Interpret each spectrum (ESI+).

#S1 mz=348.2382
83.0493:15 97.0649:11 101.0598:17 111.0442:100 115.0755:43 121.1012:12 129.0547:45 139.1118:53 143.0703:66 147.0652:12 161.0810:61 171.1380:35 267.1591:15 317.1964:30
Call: Likely formula C17H30O6 ([M+NH4]+, ion C17H34NO6+). Class: Fatty Acyls. RT 608 s.
Peak formulas, by exact mass: 317.1964: C16H29O6+ loss of CH5N; 267.1591: C15H23O4+ loss of C2H11NO2; 171.1380: C10H19O2+; 161.0810: C7H13O4+; 147.0652: C6H11O4+; 143.0703: C7H11O3+; 139.1118: C9H15O+; 129.0547: C6H9O3+; 121.1012: C9H13+; 115.0755: C6H11O2+; 111.0442: C6H7O2+; 101.0598: C5H9O2+; 97.0649: C6H9O+; 83.0493: C5H7O+

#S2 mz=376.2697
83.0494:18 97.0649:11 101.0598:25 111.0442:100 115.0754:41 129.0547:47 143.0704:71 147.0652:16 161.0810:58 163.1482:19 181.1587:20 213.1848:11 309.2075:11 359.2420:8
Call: Likely formula C19H34O6 ([M+NH4]+, ion C19H38NO6+). Class: Fatty Acyls. RT 607 s.
Peak formulas, by exact mass: 359.2420: C19H35O6+ loss of NH3; 309.2075: C18H29O4+ loss of CH9NO2; 213.1848: C13H25O2+; 181.1587: C12H21O+; 163.1482: C12H19+; 161.0810: C7H13O4+; 147.0652: C6H11O4+; 143.0704: C7H11O3+; 129.0547: C6H9O3+; 115.0754: C6H11O2+; 111.0442: C6H7O2+; 101.0598: C5H9O2+; 97.0649: C6H9O+; 83.0494: C5H7O+

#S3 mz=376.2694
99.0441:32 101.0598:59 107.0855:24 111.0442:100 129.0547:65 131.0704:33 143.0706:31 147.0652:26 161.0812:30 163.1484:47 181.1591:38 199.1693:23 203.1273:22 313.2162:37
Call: Likely formula C19H34O6 ([M+NH4]+, ion C19H38NO6+). Class: Fatty Acyls. RT 613 s.
Peak formulas, by exact mass: 203.1273: C10H19O4+; 199.1693: C12H23O2+; 181.1591: C12H21O+; 163.1484: C12H19+; 161.0812: C7H13O4+; 147.0652: C6H11O4+; 143.0706: C7H11O3+; 131.0704: C6H11O3+; 129.0547: C6H9O3+; 111.0442: C6H7O2+; 107.0855: C8H11+; 101.0598: C5H9O2+; 99.0441: C5H7O2+

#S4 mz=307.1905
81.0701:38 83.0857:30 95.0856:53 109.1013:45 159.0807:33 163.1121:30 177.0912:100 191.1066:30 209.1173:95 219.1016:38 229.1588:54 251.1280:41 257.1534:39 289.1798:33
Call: Composition C18H27O4+; not identified further. RT 616 s.
Peak formulas, by exact mass: 289.1798: C18H25O3+ loss of H2O; 257.1534: C17H21O2+ loss of CH6O2; 251.1280: C14H19O4+ loss of C4H8; 229.1588: C16H21O+ loss of C2H6O3; 219.1016: C13H15O3+ loss of C5H12O; 209.1173: C12H17O3+ loss of C6H10O; 191.1066: C12H15O2+; 177.0912: C11H13O2+; 163.1121: C11H15O+; 159.0807: C11H11O+; 109.1013: C8H13+; 95.0856: C7H11+; 83.0857: C6H11+; 81.0701: C6H9+

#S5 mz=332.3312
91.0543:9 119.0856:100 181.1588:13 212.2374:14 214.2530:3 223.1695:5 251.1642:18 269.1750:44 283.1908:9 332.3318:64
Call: Composition C23H42N+; not identified further. RT 606 s.
Peak formulas, by exact mass: 332.3318: C23H42N+ precursor; 212.2374: C14H30N+; 119.0856: C9H11+; 91.0543: C7H7+

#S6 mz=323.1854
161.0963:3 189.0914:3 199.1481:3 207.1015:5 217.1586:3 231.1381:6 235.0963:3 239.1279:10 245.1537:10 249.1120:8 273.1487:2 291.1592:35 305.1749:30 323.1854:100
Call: Composition C18H27O5+; not identified further. RT 604 s.
Peak formulas, by exact mass: 323.1854: C18H27O5+ precursor; 305.1749: C18H25O4+ loss of H2O; 291.1592: C17H23O4+ loss of CH4O; 273.1487: C17H21O3+ loss of CH6O2; 249.1120: C14H17O4+ loss of C4H10O; 245.1537: C16H21O2+ loss of C2H6O3; 239.1279: C13H19O4+ loss of C5H8O; 235.0963: C13H15O4+ loss of C5H12O; 231.1381: C15H19O2+ loss of C3H8O3; 217.1586: C15H21O+; 207.1015: C12H15O3+; 199.1481: C15H19+; 189.0914: C12H13O2+; 161.0963: C11H13O+

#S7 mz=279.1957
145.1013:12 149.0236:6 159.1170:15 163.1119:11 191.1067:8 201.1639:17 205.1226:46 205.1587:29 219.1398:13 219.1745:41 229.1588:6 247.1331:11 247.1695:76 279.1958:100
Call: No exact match. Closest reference: Methyl jasmonate, CCC=CCC1C(=O)CCC1CC(=O)OC ([M+H]+ 225.1485), shifted by +54.0470 (+C4H6). Formula C17H26O3, [M+H]+. Treat the relationship as a lead only. RT 607 s.
Peak formulas, by exact mass: 279.1958: C17H27O3+ precursor; 247.1695: C16H23O2+ loss of CH4O; 229.1588: C16H21O+ loss of CH6O2; 219.1745: C15H23O+ loss of C2H4O2; 205.1587: C14H21O+ loss of C3H6O2; 205.1226: C13H17O2+ loss of C4H10O; 201.1639: C15H21+ loss of C2H6O3; 191.1067: C12H15O2+ loss of C5H12O; 163.1119: C11H15O+; 159.1170: C12H15+; 145.1013: C11H13+

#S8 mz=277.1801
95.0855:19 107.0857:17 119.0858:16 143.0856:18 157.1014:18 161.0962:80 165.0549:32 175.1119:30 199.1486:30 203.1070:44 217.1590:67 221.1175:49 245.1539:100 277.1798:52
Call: Composition C17H25O3+; not identified further. RT 620 s.
Peak formulas, by exact mass: 277.1798: C17H25O3+ precursor; 245.1539: C16H21O2+ loss of CH4O; 221.1175: C13H17O3+ loss of C4H8; 217.1590: C15H21O+ loss of C2H4O2; 203.1070: C13H15O2+ loss of C4H10O; 199.1486: C15H19+ loss of C2H6O3; 175.1119: C12H15O+; 165.0549: C9H9O3+; 161.0962: C11H13O+; 157.1014: C12H13+; 143.0856: C11H11+; 119.0858: C9H11+; 107.0857: C8H11+; 95.0855: C7H11+

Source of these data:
Source given for the study: Ocean Environmental Samples
Acquired on: Q Exactive
Run details: method: Q Exactive LC-MS
Project: 220420 PlumesBlooms EnvMetabOrbi
Repository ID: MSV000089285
